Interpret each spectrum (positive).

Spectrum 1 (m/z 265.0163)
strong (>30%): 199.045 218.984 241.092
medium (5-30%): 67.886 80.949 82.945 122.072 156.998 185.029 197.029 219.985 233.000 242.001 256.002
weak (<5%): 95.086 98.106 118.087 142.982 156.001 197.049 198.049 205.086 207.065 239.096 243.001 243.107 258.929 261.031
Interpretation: Not annotated. tR 20.0 min.

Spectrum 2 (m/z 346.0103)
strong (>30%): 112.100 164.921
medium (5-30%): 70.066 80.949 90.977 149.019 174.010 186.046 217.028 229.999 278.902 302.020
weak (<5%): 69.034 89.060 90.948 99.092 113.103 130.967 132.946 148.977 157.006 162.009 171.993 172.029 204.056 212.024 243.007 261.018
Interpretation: Not annotated. tR 19.7 min.

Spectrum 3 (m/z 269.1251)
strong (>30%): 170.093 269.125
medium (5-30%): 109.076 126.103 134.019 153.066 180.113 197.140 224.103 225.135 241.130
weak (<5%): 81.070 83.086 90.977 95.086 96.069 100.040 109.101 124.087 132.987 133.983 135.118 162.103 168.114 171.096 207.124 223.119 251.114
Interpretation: Likely formula C11H16N4O4 ([M+H]+, ion C11H17N4O4+). Likely class: Carboxylic acids and derivatives. tR 19.5 min.
Peak assignments: 81.070 = C6H9+; 83.086 = C6H11+; 95.086 = C7H11+; 100.040 = C4H6NO2+; 109.076 = C6H9N2+; 109.101 = C8H13+; 124.087 = C6H10N3+; 126.103 = C6H12N3+; 153.066 = C7H9N2O2+; 162.103 = C9H12N3+; 168.114 = C8H14N3O+; 170.093 = C7H12N3O2+ (loss of C4H5NO2); 180.113 = C9H14N3O+ (loss of C2H3NO3); 197.140 = C9H17N4O+ (loss of C2O3); 207.124 = C10H15N4O+ (loss of CH2O3); 223.119 = C10H15N4O2+ (loss of CH2O2); 224.103 = C10H14N3O3+ (loss of CH3NO); 225.135 = C10H17N4O2+ (loss of CO2); 241.130 = C10H17N4O3+ (loss of CO); 251.114 = C11H15N4O3+ (loss of H2O); 269.125 = C11H17N4O4+ (precursor)
Candidates for C11H16N4O4 [M+H]+, with the chance of each: Cn1cncc1CC(NC(=O)CCNC=O)C(=O)O (in silico) (0.23); something else (0.77)

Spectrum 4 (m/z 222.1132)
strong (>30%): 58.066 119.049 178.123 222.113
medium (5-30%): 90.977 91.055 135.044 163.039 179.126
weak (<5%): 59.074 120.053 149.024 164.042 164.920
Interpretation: Ion formula C12H16NO3+; adduct and structure open. tR 19.6 min.
Peak assignments: 58.066 = C3H8N+; 91.055 = C7H7+; 119.049 = C8H7O+; 135.044 = C8H7O2+ (loss of C4H9NO); 149.024 = C8H5O3+ (loss of C4H11N); 163.039 = C9H7O3+ (loss of C3H9N); 178.123 = C11H16NO+ (loss of CO2); 222.113 = C12H16NO3+ (precursor)
Candidates for C12H16NO3 [M]+, with the chance of each: C[N+](C)(C)CC(=O)c1ccc(C(=O)O)cc1 (in silico) (0.09); C[N+](C)(C)C(C(=O)O)C(=O)c1ccccc1 (in silico) (0.07); something else (0.84)

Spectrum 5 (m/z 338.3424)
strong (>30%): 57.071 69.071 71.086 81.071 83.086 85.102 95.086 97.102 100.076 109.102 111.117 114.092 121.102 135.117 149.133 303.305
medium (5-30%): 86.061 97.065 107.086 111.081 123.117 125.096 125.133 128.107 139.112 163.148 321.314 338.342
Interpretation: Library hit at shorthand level: FA 22:1 amide | C22H43NO | [M+H]+. (fatty acid amide). tR 19.5 min.
Peak assignments: 57.071 = C4H9+; 69.071 = C5H9+; 71.086 = C5H11+; 81.071 = C6H9+; 83.086 = C6H11+; 85.102 = C6H13+; 86.061 = C4H8NO+; 95.086 = C7H11+; 97.065 = C6H9O+; 97.102 = C7H13+; 100.076 = C5H10NO+; 107.086 = C8H11+; 109.102 = C8H13+; 111.081 = C7H11O+; 111.117 = C8H15+; 114.092 = C6H12NO+; 121.102 = C9H13+; 125.096 = C8H13O+; 125.133 = C9H17+; 128.107 = C7H14NO+; 135.117 = C10H15+; 139.112 = C9H15O+; 149.133 = C11H17+; 163.148 = C12H19+; 303.305 = C22H39+ (loss of H2O + NH3); 338.342 = C22H44NO+ (precursor)

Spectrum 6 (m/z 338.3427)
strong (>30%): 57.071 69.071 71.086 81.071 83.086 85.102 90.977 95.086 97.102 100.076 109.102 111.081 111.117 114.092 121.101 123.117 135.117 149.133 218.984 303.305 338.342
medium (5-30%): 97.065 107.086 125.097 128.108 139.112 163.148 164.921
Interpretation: Lipid FA 22:1 amide (C22H43NO, [M+H]+), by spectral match. Compound class: fatty acid amide. tR 19.9 min.
Peak assignments: 57.071 = C4H9+; 69.071 = C5H9+; 71.086 = C5H11+; 81.071 = C6H9+; 83.086 = C6H11+; 85.102 = C6H13+; 95.086 = C7H11+; 97.065 = C6H9O+; 97.102 = C7H13+; 100.076 = C5H10NO+; 107.086 = C8H11+; 109.102 = C8H13+; 111.081 = C7H11O+; 111.117 = C8H15+; 114.092 = C6H12NO+; 121.101 = C9H13+; 125.097 = C8H13O+; 128.108 = C7H14NO+; 135.117 = C10H15+; 139.112 = C9H15O+; 149.133 = C11H17+; 163.148 = C12H19+; 303.305 = C22H39+ (loss of H2O + NH3); 338.342 = C22H44NO+ (precursor)

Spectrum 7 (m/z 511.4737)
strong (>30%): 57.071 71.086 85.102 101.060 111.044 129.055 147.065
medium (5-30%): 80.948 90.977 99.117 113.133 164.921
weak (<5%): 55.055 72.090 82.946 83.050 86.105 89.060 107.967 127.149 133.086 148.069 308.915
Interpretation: Ion formula C32H63O4+; adduct and structure open. Likely class: Fatty Acyls. tR 19.6 min.
Peak assignments: 57.071 = C4H9+; 71.086 = C5H11+; 85.102 = C6H13+; 99.117 = C7H15+; 101.060 = C5H9O2+; 111.044 = C6H7O2+; 113.133 = C8H17+; 127.149 = C9H19+; 129.055 = C6H9O3+; 147.065 = C6H11O4+

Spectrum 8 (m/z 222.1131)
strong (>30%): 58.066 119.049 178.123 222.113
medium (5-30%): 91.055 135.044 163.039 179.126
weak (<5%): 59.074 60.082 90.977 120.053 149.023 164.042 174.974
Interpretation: Ion formula C12H16NO3+; adduct and structure open. tR 19.8 min.
Peak assignments: 58.066 = C3H8N+; 91.055 = C7H7+; 119.049 = C8H7O+; 135.044 = C8H7O2+ (loss of C4H9NO); 149.023 = C8H5O3+ (loss of C4H11N); 163.039 = C9H7O3+ (loss of C3H9N); 178.123 = C11H16NO+ (loss of CO2); 222.113 = C12H16NO3+ (precursor)
Candidates for C12H16NO3 [M]+, with the chance of each: C[N+](C)(C)CC(=O)c1ccc(C(=O)O)cc1 (in silico) (0.09); C[N+](C)(C)C(C(=O)O)C(=O)c1ccccc1 (in silico) (0.07); something else (0.84)

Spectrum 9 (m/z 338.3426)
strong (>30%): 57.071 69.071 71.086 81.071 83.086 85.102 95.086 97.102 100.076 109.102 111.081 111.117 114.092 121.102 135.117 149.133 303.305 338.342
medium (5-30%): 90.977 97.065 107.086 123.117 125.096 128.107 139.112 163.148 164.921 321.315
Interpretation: FA 22:1 amide, C22H43NO, [M+H]+ (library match). Class: fatty acid amide. tR 19.7 min.
Peak assignments: 57.071 = C4H9+; 69.071 = C5H9+; 71.086 = C5H11+; 81.071 = C6H9+; 83.086 = C6H11+; 85.102 = C6H13+; 95.086 = C7H11+; 97.065 = C6H9O+; 97.102 = C7H13+; 100.076 = C5H10NO+; 107.086 = C8H11+; 109.102 = C8H13+; 111.081 = C7H11O+; 111.117 = C8H15+; 114.092 = C6H12NO+; 121.102 = C9H13+; 125.096 = C8H13O+; 128.107 = C7H14NO+; 135.117 = C10H15+; 139.112 = C9H15O+; 149.133 = C11H17+; 163.148 = C12H19+; 303.305 = C22H39+ (loss of H2O + NH3); 321.315 = C22H41O+ (loss of NH3); 338.342 = C22H44NO+ (precursor)

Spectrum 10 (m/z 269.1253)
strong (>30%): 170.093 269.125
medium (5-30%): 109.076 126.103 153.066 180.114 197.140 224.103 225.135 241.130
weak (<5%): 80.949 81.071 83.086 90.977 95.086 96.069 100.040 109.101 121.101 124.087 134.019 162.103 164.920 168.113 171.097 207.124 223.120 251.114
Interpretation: Likely formula C11H16N4O4 ([M+H]+, ion C11H17N4O4+). Likely class: Carboxylic acids and derivatives. tR 19.7 min.
Peak assignments: 81.071 = C6H9+; 83.086 = C6H11+; 95.086 = C7H11+; 100.040 = C4H6NO2+; 109.076 = C6H9N2+; 109.101 = C8H13+; 121.101 = C9H13+; 124.087 = C6H10N3+; 126.103 = C6H12N3+; 153.066 = C7H9N2O2+; 162.103 = C9H12N3+; 168.113 = C8H14N3O+; 170.093 = C7H12N3O2+ (loss of C4H5NO2); 180.114 = C9H14N3O+ (loss of C2H3NO3); 197.140 = C9H17N4O+ (loss of C2O3); 207.124 = C10H15N4O+ (loss of CH2O3); 223.120 = C10H15N4O2+ (loss of CH2O2); 224.103 = C10H14N3O3+ (loss of CH3NO); 225.135 = C10H17N4O2+ (loss of CO2); 241.130 = C10H17N4O3+ (loss of CO); 251.114 = C11H15N4O3+ (loss of H2O); 269.125 = C11H17N4O4+ (precursor)
Candidates for C11H16N4O4 [M+H]+, with the chance of each: Cn1cncc1CC(NC(=O)CCNC=O)C(=O)O (in silico) (0.23); something else (0.77)

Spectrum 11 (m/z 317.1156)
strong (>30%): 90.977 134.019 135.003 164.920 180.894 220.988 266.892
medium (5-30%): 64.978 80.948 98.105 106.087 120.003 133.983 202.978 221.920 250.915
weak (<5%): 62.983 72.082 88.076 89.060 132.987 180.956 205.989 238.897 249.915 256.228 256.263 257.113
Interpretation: Not annotated. tR 19.5 min.

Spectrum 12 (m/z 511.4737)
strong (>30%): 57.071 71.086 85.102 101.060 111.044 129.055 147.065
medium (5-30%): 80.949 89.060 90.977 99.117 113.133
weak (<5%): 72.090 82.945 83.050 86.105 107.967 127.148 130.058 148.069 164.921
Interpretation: Ion formula C32H63O4+; adduct and structure open. Likely class: Fatty Acyls. tR 19.8 min.
Peak assignments: 57.071 = C4H9+; 71.086 = C5H11+; 85.102 = C6H13+; 99.117 = C7H15+; 101.060 = C5H9O2+; 111.044 = C6H7O2+; 113.133 = C8H17+; 129.055 = C6H9O3+; 147.065 = C6H11O4+

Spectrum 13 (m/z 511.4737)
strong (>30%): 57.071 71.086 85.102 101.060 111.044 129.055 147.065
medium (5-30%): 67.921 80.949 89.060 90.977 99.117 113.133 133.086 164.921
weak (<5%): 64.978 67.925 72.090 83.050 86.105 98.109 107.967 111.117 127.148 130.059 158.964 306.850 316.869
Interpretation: Ion formula C32H63O4+; adduct and structure open. Likely class: Fatty Acyls. tR 19.4 min.
Peak assignments: 57.071 = C4H9+; 71.086 = C5H11+; 83.050 = C5H7O+; 85.102 = C6H13+; 99.117 = C7H15+; 101.060 = C5H9O2+; 111.044 = C6H7O2+; 113.133 = C8H17+; 129.055 = C6H9O3+; 147.065 = C6H11O4+

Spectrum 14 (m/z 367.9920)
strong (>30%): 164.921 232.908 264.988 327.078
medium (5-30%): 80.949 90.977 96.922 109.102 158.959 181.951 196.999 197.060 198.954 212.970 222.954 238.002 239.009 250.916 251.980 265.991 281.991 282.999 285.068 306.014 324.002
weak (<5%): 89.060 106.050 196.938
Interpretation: No confident match or formula. tR 19.3 min.

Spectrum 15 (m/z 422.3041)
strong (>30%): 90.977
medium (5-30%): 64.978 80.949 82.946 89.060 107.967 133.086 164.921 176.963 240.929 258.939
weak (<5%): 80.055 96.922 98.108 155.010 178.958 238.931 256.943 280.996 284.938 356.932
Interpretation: Unknown. tR 20.0 min.

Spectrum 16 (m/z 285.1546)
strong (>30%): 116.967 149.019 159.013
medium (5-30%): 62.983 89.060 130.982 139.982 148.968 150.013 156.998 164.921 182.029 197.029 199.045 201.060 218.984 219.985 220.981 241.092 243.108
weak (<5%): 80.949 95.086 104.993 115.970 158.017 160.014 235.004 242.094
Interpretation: No confident match or formula. tR 19.4 min.

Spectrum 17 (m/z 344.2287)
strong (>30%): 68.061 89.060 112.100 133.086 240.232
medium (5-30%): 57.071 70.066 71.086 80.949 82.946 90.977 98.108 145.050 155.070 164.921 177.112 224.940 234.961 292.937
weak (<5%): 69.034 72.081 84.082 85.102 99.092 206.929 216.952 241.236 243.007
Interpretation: heptaethylene glycol, OCCOCCOCCOCCOCCOCCOCCO; C14H30O8, [M+NH4]+. No standard was run. tR 20.0 min.
Peak assignments: 57.071 = C4H9+; 71.086 = C5H11+; 85.102 = C6H13+; 89.060 = C4H9O2+; 133.086 = C6H13O3+; 145.050 = C6H9O4+; 155.070 = C8H11O3+; 177.112 = C8H17O4+
Candidates for C14H30O8 [M+NH4]+, with the chance of each: heptaethylene glycol, OCCOCCOCCOCCOCCOCCOCCO (0.93); something else (0.07)

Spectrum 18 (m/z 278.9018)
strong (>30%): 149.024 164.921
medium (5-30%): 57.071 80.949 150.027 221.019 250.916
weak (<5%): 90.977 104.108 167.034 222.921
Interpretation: Unknown. tR 19.6 min.

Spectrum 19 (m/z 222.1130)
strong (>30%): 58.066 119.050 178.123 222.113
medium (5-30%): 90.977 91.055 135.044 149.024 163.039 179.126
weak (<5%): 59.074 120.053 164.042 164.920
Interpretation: Ion formula C12H16NO3+; adduct and structure open. tR 19.5 min.
Peak assignments: 58.066 = C3H8N+; 91.055 = C7H7+; 119.050 = C8H7O+; 135.044 = C8H7O2+ (loss of C4H9NO); 149.024 = C8H5O3+ (loss of C4H11N); 163.039 = C9H7O3+ (loss of C3H9N); 178.123 = C11H16NO+ (loss of CO2); 222.113 = C12H16NO3+ (precursor)
Candidates for C12H16NO3 [M]+, with the chance of each: C[N+](C)(C)CC(=O)c1ccc(C(=O)O)cc1 (in silico) (0.09); C[N+](C)(C)C(C(=O)O)C(=O)c1ccccc1 (in silico) (0.07); something else (0.84)

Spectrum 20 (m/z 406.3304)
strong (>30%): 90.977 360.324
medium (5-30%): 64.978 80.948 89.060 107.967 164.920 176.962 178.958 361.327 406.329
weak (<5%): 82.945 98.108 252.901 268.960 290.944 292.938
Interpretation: Unknown. tR 19.7 min.

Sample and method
Organism or sample type: Mus musculus
Instrument: Q Exactive Plus
Material: cells
Strain: Neuro-2a
Treatment: imidacloprid
Project: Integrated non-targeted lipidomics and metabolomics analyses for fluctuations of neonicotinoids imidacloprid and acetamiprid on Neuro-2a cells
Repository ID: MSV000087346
